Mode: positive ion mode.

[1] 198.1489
170.1539: I = 1.00 C10H20NO+
198.1490: I = 0.78 precursor
135.1169: I = 0.72 C10H15+
69.0705: I = 0.71 C5H9+
152.1434: I = 0.54 C10H18N+
71.0862: I = 0.33 C5H11+
107.0858: I = 0.33 C8H11+
153.1276: I = 0.31 C10H17O+
93.0703: I = 0.30 C7H9+
97.0651: I = 0.25 C6H9O+
81.0704: I = 0.22 C6H9+
67.0548: I = 0.21 C5H7+
100.0761: I = 0.18 C5H10NO+
83.0860: I = 0.17 C6H11+
79.0548: I = 0.16 C6H7+
88.1125: I = 0.15 C5H14N+
95.0859: I = 0.13 C7H11+
111.1171: I = 0.12 C8H15+
What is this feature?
Ion formula C11H20NO2+; adduct and structure open. RT 309 s.

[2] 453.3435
210.1489: I = 1.00 C12H20NO2+
198.1489: I = 0.89 C11H20NO2+
74.0970: I = 0.66 C4H12N+
170.1543: I = 0.38 C10H20NO+
424.3160: I = 0.27
100.1124: I = 0.25 C6H14N+
256.2017: I = 0.24 C13H26N3O2+
182.1542: I = 0.23 C11H20NO+
209.1649: I = 0.21 C12H21N2O+
297.2533: I = 0.21
337.2122: I = 0.19 C18H29N2O4+
114.0920: I = 0.18 C6H12NO+
112.1124: I = 0.15 C7H14N+
228.1591: I = 0.12 C12H22NO3+
111.0443: I = 0.12 C6H7O2+
128.0708: I = 0.11 C6H10NO2+
227.1756: I = 0.10 C12H23N2O2+
88.1124: I = 0.10 C5H14N+
Annotation?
Likely formula C24H44N4O4 ([M+H]+, ion C24H45N4O4+). RT 309 s.

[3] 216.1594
156.1383: I = 1.00 C9H18NO+
184.1332: I = 0.73 C10H18NO2+
74.0970: I = 0.23 C4H12N+
57.0706: I = 0.12 C4H9+
111.0443: I = 0.10 C6H7O2+
85.0653: I = 0.05 C5H9O+
115.0756: I = 0.04 C6H11O2+
What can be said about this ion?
Ion formula C11H22NO3+; adduct and structure open. Class: Fatty Acyls. RT 312 s.

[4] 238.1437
210.1488: I = 1.00 C12H20NO2+
128.1071: I = 0.40 C7H14NO+
67.0549: I = 0.36 C5H7+
111.0807: I = 0.36 C7H11O+
238.1435: I = 0.25 precursor
93.0703: I = 0.22 C7H9+
110.0967: I = 0.15 C7H12N+
55.0549: I = 0.09 C4H7+
83.0497: I = 0.08 C5H7O+
141.1147: I = 0.07
176.1433: I = 0.07 C12H18N+
111.0444: I = 0.07 C6H7O2+
85.0653: I = 0.04 C5H9O+
220.1328: I = 0.04 C13H18NO2+
91.0546: I = 0.04
Identity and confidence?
Ion formula C13H20NO3+; adduct and structure open. RT 313 s.

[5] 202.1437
170.1174: I = 1.00 C9H16NO2+
100.0396: I = 0.39 C4H6NO2+
115.0392: I = 0.30 C5H7O3+
88.1125: I = 0.08 C5H14N+
87.0445: I = 0.06 C4H7O2+
71.0861: I = 0.05 C5H11+
72.0450: I = 0.03
Annotation?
Likely formula C10H19NO3 ([M+H]+, ion C10H20NO3+). Class: Fatty Acyls. RT 315 s.
Candidates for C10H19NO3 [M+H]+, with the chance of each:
  methyl 4-(3-methylbutylamino)-4-oxobutanoate, COC(=O)CCC(=O)NCCC(C)C, p=14%
  methyl 4-oxo-4-(pentylamino)butanoate, CCCCCNC(=O)CCC(=O)OC, p=12%
  not listed, p=74%

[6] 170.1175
100.0397: I = 1.00 C4H6NO2+
170.1175: I = 0.56 precursor
72.0450: I = 0.18 C3H6NO+
71.0862: I = 0.12 C5H11+
142.1227: I = 0.08 C8H16NO+
82.0293: I = 0.04 C4H4NO+
Identity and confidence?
Ion formula C9H16NO2+; adduct and structure open. Possibly formed in the source. RT 315 s.

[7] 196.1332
178.1226: I = 1.00 C11H16NO+
196.1332: I = 0.74 precursor
150.0911: I = 0.14 C9H12NO+
150.1275: I = 0.04 C10H16N+
107.0858: I = 0.04
105.0700: I = 0.03
Which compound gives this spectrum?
Ion formula C11H18NO2+; adduct and structure open. RT 315 s.

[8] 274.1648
128.1072: I = 1.00 C7H14NO+
115.0393: I = 0.55 C5H7O3+
83.0861: I = 0.45 C6H11+
100.0397: I = 0.31 C4H6NO2+
143.1066: I = 0.23 C8H15O2+
242.1390: I = 0.20 C12H20NO4+
182.1178: I = 0.19 C10H16NO2+
55.0550: I = 0.09 C4H7+
87.0446: I = 0.08 C4H7O2+
111.0807: I = 0.07 C7H11O+
55.0186: I = 0.04 C3H3O+
110.0973: I = 0.04 C7H12N+
210.1134: I = 0.03
Which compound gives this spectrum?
Likely formula C13H23NO5 ([M+H]+, ion C13H24NO5+). RT 317 s.

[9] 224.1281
96.0812: I = 1.00 C6H10N+
178.1226: I = 0.55 C11H16NO+
114.0916: I = 0.54 C6H12NO+
206.1175: I = 0.53 C12H16NO2+
224.1281: I = 0.21 precursor
110.0603: I = 0.14 C6H8NO+
69.0705: I = 0.11 C5H9+
95.0496: I = 0.08 C6H7O+
160.1119: I = 0.06 C11H14N+
180.1383: I = 0.06 C11H18NO+
155.9747: I = 0.05
122.0601: I = 0.04 C7H8NO+
112.0759: I = 0.04
79.0547: I = 0.04
111.0444: I = 0.04
97.0651: I = 0.03
Identity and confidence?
Ion formula C12H18NO3+; adduct and structure open. RT 325 s.

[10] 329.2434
114.0916: I = 1.00 C6H12NO+
198.1488: I = 0.73 C11H20NO2+
170.1539: I = 0.56 C10H20NO+
88.1126: I = 0.13 C5H14N+
329.2435: I = 0.07 precursor
214.1438: I = 0.06 C11H20NO3+
71.0862: I = 0.05 C5H11+
242.1386: I = 0.05 C12H20NO4+
96.0813: I = 0.04
85.0653: I = 0.04
197.1649: I = 0.04
What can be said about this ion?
Ion formula C17H33N2O4+; adduct and structure open. Class: Fatty Acyls. RT 328 s.

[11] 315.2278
198.1488: I = 1.00 C11H20NO2+
170.1539: I = 0.86 C10H20NO+
86.0606: I = 0.56 C4H8NO+
178.0862: I = 0.51
150.0914: I = 0.32 C9H12NO+
101.0601: I = 0.26 C5H9O2+
228.1230: I = 0.18 C11H18NO4+
88.1126: I = 0.17 C5H14N+
196.0968: I = 0.12
315.2279: I = 0.09 precursor
71.0862: I = 0.08 C5H11+
152.1070: I = 0.08 C9H14NO+
200.1281: I = 0.06 C10H18NO3+
85.0654: I = 0.06 C5H9O+
111.0443: I = 0.04 C6H7O2+
118.0865: I = 0.04 C5H12NO2+
Annotation?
Ion formula C16H31N2O4+; adduct and structure open. Class: Carboxylic acids and derivatives. RT 334 s.

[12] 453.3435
198.1489: I = 1.00 C11H20NO2+
210.1489: I = 0.92 C12H20NO2+
170.1540: I = 0.52 C10H20NO+
182.1541: I = 0.30 C11H20NO+
424.3169: I = 0.27 C23H42N3O4+
256.2020: I = 0.27 C13H26N3O2+
112.1124: I = 0.23 C7H14N+
100.1125: I = 0.23 C6H14N+
337.2122: I = 0.21 C18H29N2O4+
297.2536: I = 0.19 C17H33N2O2+
227.1753: I = 0.17 C12H23N2O2+
209.1650: I = 0.17 C12H21N2O+
128.0708: I = 0.15 C6H10NO2+
88.1126: I = 0.14 C5H14N+
228.1596: I = 0.13 C12H22NO3+
354.2386: I = 0.12 C18H32N3O4+
336.2283: I = 0.09 C18H30N3O3+
111.0444: I = 0.09 C6H7O2+
Identity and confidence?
Likely formula C24H44N4O4 ([M+H]+, ion C24H45N4O4+). Class: Lactams. RT 335 s.

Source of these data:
Source given for the study: environmental samples
Acquired on: Q Exactive
Study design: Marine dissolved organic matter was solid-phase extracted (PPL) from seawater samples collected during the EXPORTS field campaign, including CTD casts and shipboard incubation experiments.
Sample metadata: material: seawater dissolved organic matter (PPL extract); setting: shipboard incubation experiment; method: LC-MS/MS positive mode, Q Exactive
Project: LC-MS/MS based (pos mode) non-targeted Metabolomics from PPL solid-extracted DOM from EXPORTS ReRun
Tags: dom, EXPORTS, Marine Metabolomics
